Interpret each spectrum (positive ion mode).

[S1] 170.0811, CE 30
Dominant [over 50%] at m/z 152.071 [C8H10NO2+ (loss of H2O)].
Major [15 to 50%] at m/z 170.081 [precursor].
Minor [4 to 15%] at m/z 134.060 [C8H8NO+ (loss of 2 H2O)].
Trace [up to 4%] at m/z 105.003, 124.076.
Identity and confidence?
pyridoxine, Cc1ncc(CO)c(CO)c1O; C8H11NO3, [M+H]+. No standard was run. Likely class: Pyridines and derivatives. (p = 0.91). Observed at 0.4 min.
Chance of each structure for C8H11NO3 [M+H]+: 91% pyridoxine, Cc1ncc(CO)c(CO)c1O | 9% other

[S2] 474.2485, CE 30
Dominant [over 50%] at m/z 119.086 [C9H11+].
Major [15 to 50%] at m/z 133.065 [C9H9O+], 147.065 [C6H11O4+].
Minor [4 to 15%] at m/z 111.044 [C6H7O2+], 129.055 [C6H9O3+], 135.080 [C9H11O+], 149.059 [C9H9O2+], 161.096 [C11H13O+], 177.091 [C11H13O2+], 295.117 [C15H19O6+], 429.192 [C24H29O7+ (loss of C2H7N)].
Trace [up to 4%] at m/z 81.034, 83.049, 85.028.
Annotation?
Precursor ion composition C26H36NO7+; no structure assigned. Observed at 0.5 min.

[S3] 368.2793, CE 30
Dominant [over 50%] at m/z 85.028 [C4H5O2+], 368.279 [precursor].
Minor [4 to 15%] at m/z 81.070 [C6H9+], 189.164 [C14H21+].
Trace [up to 4%] at m/z 95.085, 97.101, 109.101, 123.117 [C9H15+], 133.101, 144.102 [C7H14NO2+], 157.050, 163.149, 207.174, 309.208.
Identity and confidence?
acylcarnitine; CAR 14:2; C21H37NO4; [M+H]+. Observed at 0.6 min.

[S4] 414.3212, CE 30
Dominant [over 50%] at m/z 85.028 [C4H5O2+], 414.321 [precursor].
Minor [4 to 15%] at m/z 95.086 [C7H11+], 119.086 [C9H11+], 145.050 [C6H9O4+].
Trace [up to 4%] at m/z 81.070, 83.085, 97.101, 109.101, 111.116, 123.117, 144.102, 193.195, 211.206.
Annotation?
acylcarnitine; CAR 16:1;O; C23H43NO5; [M+H]+. The places of the oxygens and of any double bond are not determined. Observed at 0.7 min.

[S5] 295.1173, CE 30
Dominant [over 50%] at m/z 133.065 [C9H9O+].
Minor [4 to 15%] at m/z 97.028 [C5H5O2+], 127.039 [C6H7O3+], 151.075 [C9H11O2+].
Trace [up to 4%] at m/z 81.034 [C5H5O+], 85.028 [C4H5O2+], 99.044 [C5H7O2+], 105.070 [C8H9+], 107.086, 109.028, 145.049, 277.107 [C15H17O5+ (loss of H2O)], 295.118 [precursor].
Which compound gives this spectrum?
Level 3: related to the [M+H-H2O]+ ion of 1-O-trans-cinnamoyl-beta-D-glucopyranose, O=C(C=Cc1ccccc1)OC1OC(CO)C(O)C(O)C1O, with +H2 (+2.0157 Da). That gives C15H19O6+. Treat the relationship as a lead only. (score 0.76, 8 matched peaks). Observed at 0.7 min.

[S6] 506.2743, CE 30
Dominant [over 50%] at m/z 119.086 [C9H11+].
Minor [4 to 15%] at m/z 111.044 [C6H7O2+], 129.055 [C6H9O3+], 489.249 [C27H37O8+ (loss of NH3)].
Trace [up to 4%] at m/z 81.034, 83.049, 91.054, 133.065, 135.080, 147.065, 221.102.
What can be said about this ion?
C27H40NO8+; most likely C27H36O8 as [M+NH4]+. No structure assigned. (p = 0.82). Observed at 0.6 min.

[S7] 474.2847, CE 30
Dominant [over 50%] at m/z 119.086 [C9H11+], 133.101 [C10H13+].
Major [15 to 50%] at m/z 135.080 [C9H11O+], 149.096 [C10H13O+], 429.227 [C25H33O6+ (loss of C2H7N)].
Minor [4 to 15%] at m/z 105.070 [C8H9+], 129.054 [C6H9O3+], 147.065 [C6H11O4+], 281.137, 295.153.
Trace [up to 4%] at m/z 91.054, 107.086, 111.044, 474.284 [precursor].
Annotation?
Ion formula probably C27H40NO6+. (p = 0.81). Observed at 0.7 min.

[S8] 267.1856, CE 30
Dominant [over 50%] at m/z 183.092 [C12H11N2+ (loss of C6H12)], 267.185 [precursor].
Major [15 to 50%] at m/z 166.065 [C12H8N+].
Trace [up to 4%] at m/z 85.101, 131.085, 167.073, 182.084, 184.075, 210.116, 211.123, 214.778.
Annotation?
Composition C18H23N2+; not identified further. (p = 1.00). Observed at 1.0 min.
Chance of each structure for C18H22N2 [M+H]+: 30% CC(C)CC(C)N=C1C=CC(=Nc2ccccc2)C=C1 | 4% CCC(C)C(C)N=C1C=CC(=Nc2ccccc2)C=C1 | 66% other

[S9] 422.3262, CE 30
Dominant [over 50%] at m/z 85.028 [C4H5O2+], 422.325 [precursor].
Major [15 to 50%] at m/z 297.290.
Minor [4 to 15%] at m/z 81.070 [C6H9+], 95.086 [C7H11+], 100.112 [C6H14N+], 144.102 [C7H14NO2+], 323.269.
Trace [up to 4%] at m/z 83.085, 93.070 [C7H9+], 109.101 [C8H13+], 121.101 [C9H13+], 135.117, 197.201.
Identity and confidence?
Level 3: CAR 18:3 | C25H43NO4 | [M+H]+. Observed at 1.0 min.

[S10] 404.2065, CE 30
Dominant [over 50%] at m/z 105.070 [C8H9+], 121.065 [C8H9O+].
Minor [4 to 15%] at m/z 93.070 [C7H9+], 111.044 [C6H7O2+], 119.085 [C9H11+], 129.055 [C6H9O3+], 147.065 [C6H11O4+], 267.123 [C14H19O5+], 387.183.
Trace [up to 4%] at m/z 80.948, 83.049, 85.028, 213.968, 213.993.
Identity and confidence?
C22H30NO6+; most likely C22H26O6 as [M+NH4]+. No structure assigned. (p = 0.96). Observed at 0.6 min.
Chance of each structure for C22H26O6 [M+NH4]+: 47% Cc1ccc(C2OC3COC(c4ccc(C)cc4)OC3C(C(O)CO)O2)cc1 | 9% Cc1ccc(C2OCC(C(O)C(O)C3COC(c4ccc(C)cc4)O3)O2)cc1 | 4% Cc1ccccc1C1OC2COC(c3ccccc3C)OC2C(C(O)CO)O1 | 3% Cc1ccc(C2OCC(C3OC(c4ccc(C)cc4)OC3C(O)CO)O2)cc1 | 37% other

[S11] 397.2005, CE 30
Dominant [over 50%] at m/z 119.085 [C9H11+].
Minor [4 to 15%] at m/z 397.201 [precursor].
Trace [up to 4%] at m/z 83.049, 91.054, 111.044, 133.065, 135.080, 171.117, 199.111.
Annotation?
Composition C24H29O5+; not identified further. (p = 0.96). Observed at 0.7 min.
Chance of each structure for C24H30O6 [M+H-H2O]+: 21% Dimethyldibenzylidene sorbitol, Cc1ccc(C2OC3COC(c4ccc(C)c(C)c4)OC3C(C(O)CO)O2)cc1C | 7% Cc1ccc(C)c(C2OC3COC(c4cc(C)ccc4C)OC3C(C(O)CO)O2)c1 | 72% other

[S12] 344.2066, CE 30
Dominant [over 50%] at m/z 135.080 [C9H11O+], 165.076 [C6H13O5+].
Major [15 to 50%] at m/z 107.085 [C8H11+], 129.055 [C6H9O3+], 147.065 [C6H11O4+].
Minor [4 to 15%] at m/z 83.049 [C5H7O+], 85.028 [C4H5O2+], 87.044 [C4H7O2+], 111.044 [C6H7O2+], 119.085 [C9H11+], 299.149 [C15H23O6+ (loss of C2H7N)].
Trace [up to 4%] at m/z 89.060, 99.044, 103.039.
What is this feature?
Ion formula probably C17H30NO6+. (p = 0.64). Observed at 0.4 min.

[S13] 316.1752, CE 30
Dominant [over 50%] at m/z 135.080 [C9H11O+], 165.076 [C6H13O5+].
Major [15 to 50%] at m/z 111.044 [C6H7O2+], 129.055 [C6H9O3+], 147.065 [C6H11O4+].
Minor [4 to 15%] at m/z 83.049 [C5H7O+], 85.028 [C4H5O2+], 87.044 [C4H7O2+], 103.039 [C4H7O3+], 107.085 [C8H11+], 119.085 [C9H11+], 134.068, 299.149 [C15H23O6+ (loss of NH3)].
Trace [up to 4%] at m/z 86.096.
Identity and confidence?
Composition C15H26NO6+; not identified further. (p = 0.99). Observed at 0.4 min.

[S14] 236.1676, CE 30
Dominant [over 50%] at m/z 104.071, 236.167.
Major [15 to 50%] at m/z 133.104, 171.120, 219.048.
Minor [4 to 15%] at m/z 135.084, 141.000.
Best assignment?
No confident match or formula. Observed at 0.3 min.

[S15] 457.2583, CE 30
Dominant [over 50%] at m/z 161.132 [C12H17+].
Major [15 to 50%] at m/z 119.086 [C9H11+], 133.101 [C10H13+].
Minor [4 to 15%] at m/z 135.080 [C9H11O+].
Trace [up to 4%] at m/z 107.085, 121.101, 129.055, 159.117, 175.112, 177.127, 457.258 [precursor].
Identity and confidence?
Ion formula probably C27H37O6+. This ion alone may not settle the call. (p = 0.72). Observed at 0.9 min.

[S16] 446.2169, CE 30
Dominant [over 50%] at m/z 119.086 [C9H11+].
Major [15 to 50%] at m/z 133.065 [C9H9O+], 135.080 [C9H11O+], 147.065 [C6H11O4+].
Minor [4 to 15%] at m/z 83.049 [C5H7O+], 85.028 [C4H5O2+], 107.085 [C8H11+], 111.044 [C6H7O2+], 129.055 [C6H9O3+], 149.060 [C9H9O2+], 295.117 [C15H19O6+], 429.191 [C24H29O7+ (loss of NH3)].
Trace [up to 4%] at m/z 81.033, 99.044.
What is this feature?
Level 4: C24H28O7 | [M+NH4]+. Observed at 0.6 min.

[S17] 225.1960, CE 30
Dominant [over 50%] at m/z 225.196 [precursor].
Major [15 to 50%] at m/z 100.112 [C6H14N+ (piece *NC1CCCCC1)].
Minor [4 to 15%] at m/z 143.118 [C7H15N2O+ (piece *NC(=O)NC1CCCCC1)].
Trace [up to 4%] at m/z 83.086 [C6H11+ (piece *C1CCCCC1)], 102.128.
Annotation?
Dicyclohexylurea, O=C(NC1CCCCC1)NC1CCCCC1; C13H24N2O, [M+H]+. No standard was run. Likely class: Organic carbonic acids and derivatives. (p = 0.98). Observed at 0.6 min.
Chance of each structure for C13H24N2O [M+H]+: 98% Dicyclohexylurea, O=C(NC1CCCCC1)NC1CCCCC1 | 2% other

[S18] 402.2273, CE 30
Dominant [over 50%] at m/z 119.086 [C9H11+].
Major [15 to 50%] at m/z 135.080 [C9H11O+].
Minor [4 to 15%] at m/z 107.086 [C8H11+], 117.055 [C5H9O3+], 251.128 [C14H19O4+], 385.201 [C23H29O5+ (loss of NH3)].
Trace [up to 4%] at m/z 73.028, 85.029, 91.054, 99.044, 133.065, 213.993, 301.121.
What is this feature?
Composition C23H32NO5+; not identified further. (p = 0.93). Observed at 0.7 min.

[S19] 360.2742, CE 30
Dominant [over 50%] at m/z 85.028 [C4H5O2+], 360.274 [precursor].
Minor [4 to 15%] at m/z 145.050 [C6H9O4+], 283.190 [C16H27O4+ (loss of C3H11NO)].
Trace [up to 4%] at m/z 83.086, 103.039, 144.102, 163.148 [C12H19+], 177.088, 181.158, 219.044, 301.200.
Identity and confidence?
acylcarnitine; CAR 12:0;O; C19H37NO5; [M+H]+. The places of the oxygens and of any double bond are not determined. Observed at 0.5 min.

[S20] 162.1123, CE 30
Dominant [over 50%] at m/z 162.112 [precursor].
Major [15 to 50%] at m/z 103.039 [C4H7O3+ (loss of C3H9N)].
Minor [4 to 15%] at m/z 102.091 [C5H12NO+ (loss of C2H4O2)].
Trace [up to 4%] at m/z 85.028 [C4H5O2+ (loss of C3H11NO)].
Annotation?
Composition C7H16NO3+; not identified further. (p = 1.00). Observed at 0.4 min.

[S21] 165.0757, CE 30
Dominant [over 50%] at m/z 83.049 [C5H7O+ (loss of CH6O4)], 85.028 [C4H5O2+ (loss of C2H8O3)], 111.044 [C6H7O2+ (loss of 3 H2O)], 129.055 [C6H9O3+ (loss of 2 H2O)].
Major [15 to 50%] at m/z 71.049 [C4H7O+ (loss of C2H6O4)], 87.044 [C4H7O2+ (loss of C2H6O3)], 103.039 [C4H7O3+ (loss of C2H6O2)], 147.065 [C6H11O4+ (loss of H2O)].
Minor [4 to 15%] at m/z 73.028 [C3H5O2+ (loss of C3H8O3)], 81.033 [C5H5O+ (loss of CH8O4)], 99.044 [C5H7O2+ (loss of CH6O3)], 148.087, 165.076 [precursor].
Trace [up to 4%] at m/z 101.060.
What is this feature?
Composition C6H13O5+; not identified further. (p = 1.00). Observed at 0.4 min.

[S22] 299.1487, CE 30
Dominant [over 50%] at m/z 135.080 [C9H11O+].
Major [15 to 50%] at m/z 83.049 [C5H7O+], 85.028 [C4H5O2+], 107.086 [C8H11+], 111.044 [C6H7O2+], 129.055 [C6H9O3+], 147.065 [C6H11O4+], 165.076 [C6H13O5+].
Minor [4 to 15%] at m/z 87.044 [C4H7O2+], 99.044 [C5H7O2+], 103.039 [C4H7O3+], 119.085 [C9H11+].
Trace [up to 4%] at m/z 71.049, 81.034.
Identity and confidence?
C15H23O6+; most likely C15H22O6 as [M+H]+. No structure assigned. (p = 0.98). Observed at 0.4 min.
Chance of each structure for C15H22O6 [M+H]+: 17% Cc1ccc(C2OCC(O)C(C(O)C(O)CO)O2)cc1C | 8% Cc1ccc(C2OC(CO)C(O)C(C(O)CO)O2)cc1C | 6% Cc1ccc(C2OCC(O)C(C(O)C(O)CO)O2)c(C)c1 | 69% other

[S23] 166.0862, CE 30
Dominant [over 50%] at m/z 120.081 [C8H10N+ (loss of CH2O2)].
Minor [4 to 15%] at m/z 124.087, 166.086 [precursor].
Trace [up to 4%] at m/z 103.054 [C8H7+ (loss of CH5NO2)], 107.049 [C7H7O+ (loss of C2H5NO)], 131.049 [C9H7O+ (loss of H2O + NH3)], 149.060 [C9H9O2+ (loss of NH3)].
Best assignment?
Phenylalanine, C9H11NO2, [M+H]+, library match (level 2). SMILES NC(Cc1ccccc1)C(=O)O. Belongs to Organic acids and derivatives / Carboxylic acids and derivatives. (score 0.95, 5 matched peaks). Observed at 0.4 min.

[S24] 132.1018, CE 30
Dominant [over 50%] at m/z 86.096 [C5H12N+ (loss of CH2O2)].
Minor [4 to 15%] at m/z 90.055 [C3H8NO2+ (loss of C3H6)].
Trace [up to 4%] at m/z 132.102 [precursor].
Best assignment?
C6H14NO2+; most likely C6H13NO2 as [M+H]+. No structure assigned. Likely class: Carboxylic acids and derivatives. (p = 0.99). Observed at 0.4 min.
Chance of each structure for C6H13NO2 [M+H]+: 50% Leucine, CC(C)CC(N)C(=O)O | 4% 2-(propylamino)propanoic acid, CCCNC(C)C(=O)O | 4% 2-(propan-2-ylamino)propanoic acid, CC(C)NC(C)C(=O)O | 42% other

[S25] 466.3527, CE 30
Dominant [over 50%] at m/z 85.028 [C4H5O2+], 466.352 [precursor].
Minor [4 to 15%] at m/z 81.070 [C6H9+], 93.070 [C7H9+], 95.085 [C7H11+], 144.102 [C7H14NO2+].
Trace [up to 4%] at m/z 79.054, 107.085, 109.101, 121.101, 133.101, 145.049 [C6H9O4+], 147.117, 217.866.
Which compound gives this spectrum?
Fragments are those of a acylcarnitine. Mass fits CAR 20:3;O, C27H47NO5, as [M+H]+. Observed at 1.0 min.

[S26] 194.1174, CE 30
Dominant [over 50%] at m/z 194.119 [precursor].
Major [15 to 50%] at m/z 135.044 [C8H7O2+ (loss of C3H9N)].
Minor [4 to 15%] at m/z 84.044 [C4H6NO+], 98.060 [C5H8NO+ (loss of C6H8O)].
Trace [up to 4%] at m/z 104.070 [C4H10NO2+ (loss of C7H6)].
Best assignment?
Composition C11H16NO2+; not identified further. (p = 0.99). Observed at 0.2 min.

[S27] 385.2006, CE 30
Dominant [over 50%] at m/z 119.085 [C9H11+].
Trace [up to 4%] at m/z 91.054, 135.080.
Annotation?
Composition C23H29O5+; not identified further. (p = 0.94). Observed at 0.7 min.

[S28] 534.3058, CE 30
Dominant [over 50%] at m/z 119.086 [C9H11+].
Minor [4 to 15%] at m/z 111.044 [C6H7O2+], 129.055 [C6H9O3+], 489.248 [C27H37O8+ (loss of C2H7N)].
Trace [up to 4%] at m/z 103.039, 133.064, 221.102, 355.176, 534.305 [precursor].
Which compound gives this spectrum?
Ion formula probably C29H44NO8+. (p = 0.70). Observed at 0.6 min.

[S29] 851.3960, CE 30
Dominant [over 50%] at m/z 437.193 [C24H30NaO6+].
Which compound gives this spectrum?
C48H60NaO12+; most likely C24H30O6 as [2M+Na]+. No structure assigned. This ion alone may not settle the call. (p = 0.90). Observed at 0.7 min.

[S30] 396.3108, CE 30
Dominant [over 50%] at m/z 85.028 [C4H5O2+], 396.311 [precursor].
Minor [4 to 15%] at m/z 95.086 [C7H11+].
Trace [up to 4%] at m/z 81.070, 83.085 [C6H11+], 97.101, 99.073, 109.101, 144.102, 217.196, 219.027, 235.205.
Identity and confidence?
Composition C23H42NO4+; not identified further. Likely class: Fatty Acyls. (p = 1.00). Observed at 0.9 min.

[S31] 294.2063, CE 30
Dominant [over 50%] at m/z 221.117 [C13H17O3+ (loss of C4H11N)].
Major [15 to 50%] at m/z 161.096 [C11H13O+], 203.107.
Minor [4 to 15%] at m/z 165.055 [C9H9O3+], 175.112 [C12H15O+], 179.106 [C11H15O2+], 277.178.
Trace [up to 4%] at m/z 203.128, 219.025, 294.207 [precursor].
What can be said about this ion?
Composition C17H28NO3+; not identified further. Likely class: Benzene and substituted derivatives. (p = 1.00). Observed at 1.0 min.

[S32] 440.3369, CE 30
Dominant [over 50%] at m/z 85.028 [C4H5O2+], 440.337 [precursor].
Minor [4 to 15%] at m/z 81.070 [C6H9+], 95.085 [C7H11+], 144.102 [C7H14NO2+], 145.049 [C6H9O4+].
Trace [up to 4%] at m/z 80.948, 83.086, 97.101, 103.039, 109.101, 121.101, 123.117, 135.117.
Which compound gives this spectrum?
CAR 18:2;O, C25H45NO5, [M+H]+; acylcarnitine by its class-specific fragments. Observed at 0.9 min.

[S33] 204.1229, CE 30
Dominant [over 50%] at m/z 85.028 [C4H5O2+], 204.123 [precursor].
Major [15 to 50%] at m/z 145.049 [C6H9O4+ (loss of C3H9N)].
Trace [up to 4%] at m/z 144.102.
Which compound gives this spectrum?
Composition C9H18NO4+; not identified further. Likely class: Carboxylic acids and derivatives. (p = 1.00). Observed at 0.4 min.

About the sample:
Source: Homo sapiens
Instrument: Thermo Q Exactive HF hybrid Orbitrap
Method: reversed phase C18, positive mode
Mass range: lowmz
Genotype: HADHA mutant
Time: 12 days
Treatment: fatty acid supplementation
Material: iPSC-derived cardiomyocytes
Study: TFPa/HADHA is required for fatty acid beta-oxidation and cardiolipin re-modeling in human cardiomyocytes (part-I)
